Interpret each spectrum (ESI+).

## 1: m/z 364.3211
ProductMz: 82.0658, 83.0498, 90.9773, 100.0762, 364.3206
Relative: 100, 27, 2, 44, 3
Ion formula C23H42NO2+; adduct and structure open. (p = 0.99). It comes off at 542 s.
Assigned peaks: m/z 82.0658 C5H8N+; m/z 83.0498 C5H7O+; m/z 100.0762 C5H10NO+; m/z 364.3206 precursor

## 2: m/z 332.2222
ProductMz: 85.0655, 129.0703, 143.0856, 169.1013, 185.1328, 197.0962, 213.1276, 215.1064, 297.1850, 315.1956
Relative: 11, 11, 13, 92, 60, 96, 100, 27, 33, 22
Ion formula probably C20H30NO3+. (p = 0.77). It comes off at 357 s.
Assigned peaks: m/z 85.0655 C5H9O+; m/z 129.0703 C10H9+; m/z 143.0856 C11H11+; m/z 169.1013 C13H13+; m/z 185.1328 C14H17+; m/z 213.1276 C15H17O+; m/z 215.1064 C14H15O2+; m/z 297.1850 C20H25O2+ (loss of H2O + NH3); m/z 315.1956 C20H27O3+ (loss of NH3)

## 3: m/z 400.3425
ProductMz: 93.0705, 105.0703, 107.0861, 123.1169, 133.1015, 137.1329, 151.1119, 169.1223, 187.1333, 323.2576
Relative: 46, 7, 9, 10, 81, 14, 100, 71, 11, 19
Ion formula C23H46NO4+; adduct and structure open. (p = 0.99). It comes off at 426 s.
Assigned peaks: m/z 93.0705 C7H9+; m/z 105.0703 C8H9+; m/z 107.0861 C8H11+; m/z 123.1169 C9H15+; m/z 133.1015 C10H13+; m/z 137.1329 C10H17+; m/z 151.1119 C10H15O+; m/z 169.1223 C10H17O2+; m/z 187.1333 C10H19O3+; m/z 323.2576 C20H35O3+ (loss of C3H11NO)

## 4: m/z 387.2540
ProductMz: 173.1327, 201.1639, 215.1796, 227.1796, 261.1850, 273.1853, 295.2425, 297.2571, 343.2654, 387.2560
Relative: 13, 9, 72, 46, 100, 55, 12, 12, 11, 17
Ion formula probably C24H35O4+. (p = 0.77). It comes off at 387 s.
Assigned peaks: m/z 173.1327 C13H17+; m/z 201.1639 C15H21+; m/z 215.1796 C16H23+; m/z 227.1796 C17H23+; m/z 261.1850 C17H25O2+; m/z 273.1853 C18H25O2+; m/z 295.2425 C22H31+ (loss of C2H4O4); m/z 297.2571 C22H33+ (loss of C2H2O4); m/z 343.2654 C23H35O2+ (loss of CO2); m/z 387.2560 precursor

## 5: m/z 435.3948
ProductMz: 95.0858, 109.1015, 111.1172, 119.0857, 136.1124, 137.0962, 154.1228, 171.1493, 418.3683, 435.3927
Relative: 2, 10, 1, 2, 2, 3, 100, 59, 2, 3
Ion formula C27H51N2O2+; adduct and structure open. (p = 1.00). It comes off at 518 s.
Assigned peaks: m/z 109.1015 C8H13+; m/z 154.1228 C9H16NO+; m/z 171.1493 C9H19N2O+; m/z 435.3927 precursor

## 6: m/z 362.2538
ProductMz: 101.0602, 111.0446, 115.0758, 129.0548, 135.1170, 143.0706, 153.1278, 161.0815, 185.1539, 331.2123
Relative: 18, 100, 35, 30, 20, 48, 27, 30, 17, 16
Ion C18H36NO6+, likely [M+NH4]+ of C18H32O6; structure open. Likely class: Fatty Acyls. (p = 1.00). It comes off at 388 s.
Assigned peaks: m/z 101.0602 C5H9O2+; m/z 111.0446 C6H7O2+; m/z 115.0758 C6H11O2+; m/z 129.0548 C6H9O3+; m/z 135.1170 C10H15+; m/z 143.0706 C7H11O3+; m/z 153.1278 C10H17O+; m/z 161.0815 C7H13O4+; m/z 185.1539 C11H21O2+; m/z 331.2123 C17H31O6+ (loss of CH5N)

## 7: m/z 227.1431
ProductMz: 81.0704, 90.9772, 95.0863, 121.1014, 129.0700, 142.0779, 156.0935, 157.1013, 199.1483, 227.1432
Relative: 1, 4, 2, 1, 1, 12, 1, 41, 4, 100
Ion C16H19O+, likely [M+H]+ of C16H18O; structure open. (p = 0.92). It comes off at 353 s.
Assigned peaks: m/z 95.0863 C7H11+; m/z 142.0779 C11H10+•; m/z 157.1013 C12H13+ (loss of C4H6O); m/z 199.1483 C15H19+ (loss of CO); m/z 227.1432 precursor
Chance of each structure for C16H18O [M+H]+: Cc1cc(C=O)c2c(C)ccc(C(C)C)cc1-2: 0.36; 2,4-dimethyl-7-propan-2-ylazulene-1-carbaldehyde, Cc1ccc(C(C)C)cc2c(C=O)c(C)cc1-2: 0.04; not listed: 0.60

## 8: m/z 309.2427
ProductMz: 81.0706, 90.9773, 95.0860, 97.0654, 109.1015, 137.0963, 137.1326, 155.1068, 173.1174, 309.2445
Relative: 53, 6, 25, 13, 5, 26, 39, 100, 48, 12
Ion formula C19H33O3+; adduct and structure open. Likely class: Prenol lipids. (p = 0.99). It comes off at 488 s.
Assigned peaks: m/z 81.0706 C6H9+; m/z 95.0860 C7H11+; m/z 97.0654 C6H9O+; m/z 109.1015 C8H13+; m/z 137.0963 C9H13O+; m/z 137.1326 C10H17+; m/z 155.1068 C9H15O2+; m/z 173.1174 C9H17O3+; m/z 309.2445 precursor

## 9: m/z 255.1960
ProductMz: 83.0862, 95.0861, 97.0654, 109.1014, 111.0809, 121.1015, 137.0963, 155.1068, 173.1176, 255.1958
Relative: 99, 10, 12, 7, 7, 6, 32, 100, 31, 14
Ion formula C15H27O3+; adduct and structure open. (p = 1.00). It comes off at 341 s.
Assigned peaks: m/z 83.0862 C6H11+; m/z 95.0861 C7H11+; m/z 97.0654 C6H9O+; m/z 109.1014 C8H13+; m/z 111.0809 C7H11O+; m/z 121.1015 C9H13+; m/z 137.0963 C9H13O+; m/z 155.1068 C9H15O2+; m/z 173.1176 C9H17O3+ (loss of C6H10); m/z 255.1958 precursor

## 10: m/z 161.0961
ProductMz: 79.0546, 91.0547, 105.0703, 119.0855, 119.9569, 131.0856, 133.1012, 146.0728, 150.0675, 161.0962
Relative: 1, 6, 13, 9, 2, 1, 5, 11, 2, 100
Ion formula C11H13O+; adduct and structure open. (p = 1.00). It comes off at 348 s.
Assigned peaks: m/z 79.0546 C6H7+ (loss of C5H6O); m/z 91.0547 C7H7+ (loss of C4H6O); m/z 105.0703 C8H9+ (loss of C3H4O); m/z 119.0855 C9H11+ (loss of C2H2O); m/z 131.0856 C10H11+ (loss of CH2O); m/z 133.1012 C10H13+ (loss of CO); m/z 146.0728 C10H10O+•; m/z 161.0962 precursor

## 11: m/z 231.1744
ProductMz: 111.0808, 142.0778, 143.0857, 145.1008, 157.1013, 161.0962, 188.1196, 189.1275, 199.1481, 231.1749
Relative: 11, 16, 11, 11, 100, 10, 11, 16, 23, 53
Ion formula C16H23O+; adduct and structure open. (p = 1.00). It comes off at 364 s.
Assigned peaks: m/z 111.0808 C7H11O+; m/z 142.0778 C11H10+•; m/z 143.0857 C11H11+ (loss of C5H12O); m/z 145.1008 C11H13+ (loss of C5H10O); m/z 157.1013 C12H13+ (loss of C4H10O); m/z 161.0962 C11H13O+ (loss of C5H10); m/z 188.1196 C13H16O+•; m/z 189.1275 C13H17O+ (loss of C3H6); m/z 199.1481 C15H19+ (loss of CH4O); m/z 231.1749 precursor

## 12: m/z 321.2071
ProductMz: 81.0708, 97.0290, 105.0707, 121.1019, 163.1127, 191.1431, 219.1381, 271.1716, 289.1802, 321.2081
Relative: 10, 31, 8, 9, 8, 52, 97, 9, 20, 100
Ion formula C19H29O4+; adduct and structure open. (p = 1.00). It comes off at 356 s.
Assigned peaks: m/z 81.0708 C6H9+; m/z 97.0290 C5H5O2+; m/z 105.0707 C8H9+; m/z 121.1019 C9H13+; m/z 163.1127 C11H15O+; m/z 191.1431 C13H19O+; m/z 219.1381 C14H19O2+; m/z 271.1716 C18H23O2+ (loss of CH6O2); m/z 289.1802 C18H25O3+ (loss of CH4O); m/z 321.2081 precursor

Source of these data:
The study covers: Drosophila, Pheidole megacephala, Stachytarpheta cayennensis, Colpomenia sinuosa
Acquired on: Q Exactive
Material: seawater dissolved organic matter
Extract: methanol (100%)
Method: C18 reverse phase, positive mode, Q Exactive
Latitude and longitude as deposited: 21.64 N, 158.06 W
Dataset: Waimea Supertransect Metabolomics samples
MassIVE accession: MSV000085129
